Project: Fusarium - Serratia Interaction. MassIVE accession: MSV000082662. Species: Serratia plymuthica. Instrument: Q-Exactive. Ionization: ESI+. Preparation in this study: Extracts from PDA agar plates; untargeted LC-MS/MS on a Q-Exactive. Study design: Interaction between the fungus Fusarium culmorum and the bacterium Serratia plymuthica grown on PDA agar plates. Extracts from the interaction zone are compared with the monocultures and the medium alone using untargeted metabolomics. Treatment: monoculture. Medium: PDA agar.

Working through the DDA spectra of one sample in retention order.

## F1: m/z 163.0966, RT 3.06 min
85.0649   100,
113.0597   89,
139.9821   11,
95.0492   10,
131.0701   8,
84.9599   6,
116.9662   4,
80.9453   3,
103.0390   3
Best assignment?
Likely formula C7H14O4 ([M+H]+, ion C7H15O4+).
Peaks: 85.0649: C5H9O+ (loss of C2H6O3); 95.0492: C6H7O+ (loss of CH8O3); 113.0597: C6H9O2+ (loss of CH6O2); 131.0701: C6H11O3+ (loss of CH4O)

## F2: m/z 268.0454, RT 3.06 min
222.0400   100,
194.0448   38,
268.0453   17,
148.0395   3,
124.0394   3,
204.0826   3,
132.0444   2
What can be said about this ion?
The ion is C11H10NO7+.
Peaks: 194.0448: C9H8NO4+ (loss of C2H2O3); 222.0400: C10H8NO5+ (loss of CH2O2); 268.0453: C11H10NO7+ precursor

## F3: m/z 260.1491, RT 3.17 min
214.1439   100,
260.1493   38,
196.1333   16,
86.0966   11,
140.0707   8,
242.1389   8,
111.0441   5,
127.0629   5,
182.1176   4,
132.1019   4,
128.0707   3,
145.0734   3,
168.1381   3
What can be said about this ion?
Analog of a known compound (CC(C)CC(NCCCCCC(=O)O)C(=O)O); mass difference +13.9793, +O -H2. Ion C12H22NO5+, neutral C12H21NO5. Likely change: CH2 oxidized to a carbonyl. The scaffold is a hypothesis.
Peaks: 86.0966: C5H12N+ (loss of C7H10O5); 111.0441: C6H7O2+ (loss of C6H15NO3); 128.0707: C6H10NO2+ (loss of C6H12O3); 132.1019: C6H14NO2+ (loss of C6H8O3); 140.0707: C7H10NO2+ (loss of C5H12O3); 168.1381: C10H18NO+ (loss of C2H4O4); 196.1333: C11H18NO2+ (loss of CH2O2 + H2O); 214.1439: C11H20NO3+ (loss of CH2O2); 260.1493: C12H22NO5+ precursor

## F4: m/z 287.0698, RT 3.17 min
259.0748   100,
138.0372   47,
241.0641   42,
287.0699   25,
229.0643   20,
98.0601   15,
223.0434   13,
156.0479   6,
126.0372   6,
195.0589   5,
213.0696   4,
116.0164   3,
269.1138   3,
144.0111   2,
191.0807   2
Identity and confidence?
Likely formula C11H14N2O5S ([M+H]+, ion C11H15N2O5S+).
Peaks: 98.0601: C5H8NO+ (loss of C6H7NO4S); 126.0372: C6H8NS+ (loss of C5H7NO5); 138.0372: C7H8NS+ (loss of C4H7NO5); 156.0479: C7H10NOS+ (loss of C4H5NO4); 195.0589: C9H11N2OS+ (loss of C2H4O4); 229.0643: C9H13N2O3S+ (loss of C2H2O2); 241.0641: C10H13N2O3S+ (loss of CH2O2); 259.0748: C10H15N2O4S+ (loss of CO); 287.0699: C11H15N2O5S+ precursor

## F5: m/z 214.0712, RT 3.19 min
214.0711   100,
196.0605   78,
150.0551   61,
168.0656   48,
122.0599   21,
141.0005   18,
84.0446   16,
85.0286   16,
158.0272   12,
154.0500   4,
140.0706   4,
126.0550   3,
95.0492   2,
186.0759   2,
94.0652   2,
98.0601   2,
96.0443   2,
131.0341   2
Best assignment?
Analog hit: a known compound | O=C(O)CCC(Nc1ccc(O)cc1)C(=O)O | [M+H]+ | delta -26.0157 | -C2H2. Formula C9H11NO5, [M+H]+. Likely change: C2H2 fewer. Treat the relationship as a lead only.
Peaks: 84.0446: C4H6NO+ (loss of C5H6O4); 85.0286: C4H5O2+ (loss of C5H7NO3); 122.0599: C7H8NO+ (loss of C2H4O4); 131.0341: C5H7O4+ (loss of C4H5NO); 150.0551: C8H8NO2+ (loss of CH2O2 + H2O); 168.0656: C8H10NO3+ (loss of CH2O2); 196.0605: C9H10NO4+ (loss of H2O); 214.0711: C9H12NO5+ precursor

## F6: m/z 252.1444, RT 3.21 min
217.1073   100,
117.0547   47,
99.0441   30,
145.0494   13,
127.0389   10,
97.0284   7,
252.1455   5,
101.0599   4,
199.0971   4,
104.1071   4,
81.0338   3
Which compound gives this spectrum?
The ion is C10H22NO6+.
Peaks: 97.0284: C5H5O2+ (loss of C5H17NO4); 99.0441: C5H7O2+ (loss of C5H15NO4); 117.0547: C5H9O3+ (loss of C5H13NO3); 127.0389: C6H7O3+ (loss of C4H15NO3); 217.1073: C10H17O5+ (loss of H2O + NH3); 252.1455: C10H22NO6+ precursor

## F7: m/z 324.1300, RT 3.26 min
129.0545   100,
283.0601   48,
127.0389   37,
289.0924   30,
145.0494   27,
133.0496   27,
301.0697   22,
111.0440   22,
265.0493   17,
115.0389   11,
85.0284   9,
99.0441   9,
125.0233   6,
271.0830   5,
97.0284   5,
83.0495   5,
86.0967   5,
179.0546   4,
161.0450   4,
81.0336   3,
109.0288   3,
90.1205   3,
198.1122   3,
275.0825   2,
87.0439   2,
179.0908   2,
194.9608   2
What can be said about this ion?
Likely formula C12H18O9 ([M+NH4]+, ion C12H22NO9+).
Peaks: 83.0495: C5H7O+; 85.0284: C4H5O2+; 97.0284: C5H5O2+; 99.0441: C5H7O2+; 111.0440: C6H7O2+; 115.0389: C5H7O3+; 125.0233: C6H5O3+ (loss of C6H17NO6); 127.0389: C6H7O3+ (loss of C6H15NO6); 129.0545: C6H9O3+ (loss of C6H13NO6); 133.0496: C5H9O4+ (loss of C7H13NO5); 145.0494: C6H9O4+ (loss of C6H13NO5); 179.0546: C6H11O6+ (loss of C6H11NO3); 289.0924: C12H17O8+ (loss of H2O + NH3)

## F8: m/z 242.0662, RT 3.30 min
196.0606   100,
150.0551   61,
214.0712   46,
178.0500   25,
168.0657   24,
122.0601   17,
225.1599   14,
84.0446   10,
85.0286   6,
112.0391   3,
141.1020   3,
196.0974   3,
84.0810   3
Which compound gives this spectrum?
The ion is C10H12NO6+.
Ranked candidates: O=C(O)CCC(C(=O)O)N1C(=O)CCC1C(=O)O as [M+H-H2O]+ (in silico): 0.16; 2-(4-carboxy-2-oxopyrrolidin-1-yl)pentanedioic acid, O=C(O)CCC(C(=O)O)N1CC(C(=O)O)CC1=O as [M+H-H2O]+: 0.05; 2-(3-methyl-2,5-dioxopyrrol-1-yl)pentanedioic acid, CC1=CC(=O)N(C(CCC(=O)O)C(=O)O)C1=O as [M+H]+: 0.04; something else: 0.75
Peaks: 84.0446: C4H6NO+ (loss of C6H6O5); 85.0286: C4H5O2+ (loss of C6H7NO4); 122.0601: C7H8NO+ (loss of C3H4O5); 150.0551: C8H8NO2+ (loss of C2H4O4); 168.0657: C8H10NO3+ (loss of C2H2O3); 178.0500: C9H8NO3+ (loss of CH2O2 + H2O); 196.0606: C9H10NO4+ (loss of CH2O2); 214.0712: C9H12NO5+ (loss of CO)
